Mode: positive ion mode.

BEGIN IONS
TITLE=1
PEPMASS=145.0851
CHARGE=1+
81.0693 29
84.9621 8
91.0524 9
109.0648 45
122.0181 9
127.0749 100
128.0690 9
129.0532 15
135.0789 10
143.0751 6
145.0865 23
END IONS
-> C7H13O3+; most likely C7H12O3 as [M+H]+. No structure assigned. Confidence 0.93. Retention 0.8 min.
Peak assignments: 81.0693 C6H9+ loss of CH2O2 + H2O | 109.0648 C7H9O+ loss of 2 H2O | 127.0749 C7H11O2+ loss of H2O | 129.0532 C6H9O3+ loss of CH4 | 145.0865 precursor

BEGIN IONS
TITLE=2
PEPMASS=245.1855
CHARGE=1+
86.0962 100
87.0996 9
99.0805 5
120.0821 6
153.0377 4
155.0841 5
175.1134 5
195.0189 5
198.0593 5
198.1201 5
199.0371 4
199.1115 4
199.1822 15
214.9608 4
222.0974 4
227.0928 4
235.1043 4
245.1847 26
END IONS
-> C12H25N2O3+; most likely C12H24N2O3 as [M+H]+. No structure assigned. Likely class: Carboxylic acids and derivatives. Confidence 0.93. Retention 2.1 min.
Peak assignments: 86.0962 C5H12N+ loss of C7H13NO3 | 99.0805 C6H11O+ loss of C6H14N2O2 | 245.1847 precursor
Structure candidates for C12H24N2O3 [M+H]+, most likely first: Leucylleucine, CC(C)CC(N)C(=O)NC(CC(C)C)C(=O)O 26% | H-Leu-Ile-OH, CCC(C)C(NC(=O)C(N)CC(C)C)C(=O)O 15% | H-Ile-Leu-OH, CCC(C)C(N)C(=O)NC(CC(C)C)C(=O)O 7% | Isoleucylisoleucine, CCC(C)C(N)C(=O)NC(C(=O)O)C(C)CC 4% | none of these 48%

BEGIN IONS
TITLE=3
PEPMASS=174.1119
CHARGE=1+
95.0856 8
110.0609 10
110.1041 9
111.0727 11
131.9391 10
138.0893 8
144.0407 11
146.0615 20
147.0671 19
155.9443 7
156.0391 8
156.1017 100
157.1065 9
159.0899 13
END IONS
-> C8H16NO3+; most likely C8H15NO3 as [M+H]+. No structure assigned. Confidence 0.91. Retention 1.2 min.
Peak assignments: 95.0856 C7H11+ loss of CH5NO3 | 156.1017 C8H14NO2+ loss of H2O
Structure candidates for C8H15NO3 [M+H]+, most likely first: swainsonine, OC1CN2CCCC(O)C2C1O 33% | 8-methyl-8-azabicyclo[3.2.1]octane-3,6,7-triol, CN1C2CC(O)CC1C(O)C2O 20% | 7-(hydroxymethyl)-1,2,3,5,6,8-hexahydropyrrolizine-1,7-diol, OCC1(O)CCN2CCC(O)C21 5% | none of these 42%

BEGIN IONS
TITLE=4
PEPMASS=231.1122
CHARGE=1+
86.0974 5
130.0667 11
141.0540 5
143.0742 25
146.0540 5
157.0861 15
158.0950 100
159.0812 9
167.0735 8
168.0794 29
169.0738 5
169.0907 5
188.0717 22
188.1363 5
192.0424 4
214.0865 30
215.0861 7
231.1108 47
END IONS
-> The ion is C13H15N2O2+. Confidence 1.00. Retention 2.2 min.
Peak assignments: 158.0950 C11H12N+ loss of C2H3NO2 | 168.0794 C12H10N+ loss of CH5NO2 | 231.1108 precursor
Structure candidates for C13H14N2O2 [M+H]+, most likely first: Tetrahydroharman-3-carboxylic acid, CC1NC(C(=O)O)Cc2c1[nH]c1ccccc21 25% | none of these 75%

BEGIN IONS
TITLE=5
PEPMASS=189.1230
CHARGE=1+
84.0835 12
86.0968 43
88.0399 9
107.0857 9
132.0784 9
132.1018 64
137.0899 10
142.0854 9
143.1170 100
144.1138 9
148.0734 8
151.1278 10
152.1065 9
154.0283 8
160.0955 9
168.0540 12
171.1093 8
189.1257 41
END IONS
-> C8H17N2O3+; most likely C8H16N2O3 as [M+H]+. No structure assigned. Likely class: Carboxylic acids and derivatives. Confidence 0.98. Retention 0.6 min.
Peak assignments: 86.0968 C5H12N+ loss of C3H5NO3 | 88.0399 C3H6NO2+ loss of C5H11NO | 132.1018 C6H14NO2+ loss of C2H3NO | 142.0854 C7H12NO2+ loss of CH5NO | 143.1170 C7H15N2O+ loss of CH2O2 | 160.0955 C7H14NO3+ loss of CH3N
Structure candidates for C8H16N2O3 [M+H]+, most likely first: Gly-Leu, CC(C)CC(NC(=O)CN)C(=O)O 36% | Gly-Ile, CCC(C)C(NC(=O)CN)C(=O)O 20% | none of these 44%

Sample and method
Sample origin: Homo sapiens
Acquired on: maXis
Run details: clinical group: liver cirrhosis; extract: methanol-water (1:1); material: feces; method: reverse phase C18, ESI positive, maXis II
Title: twin study
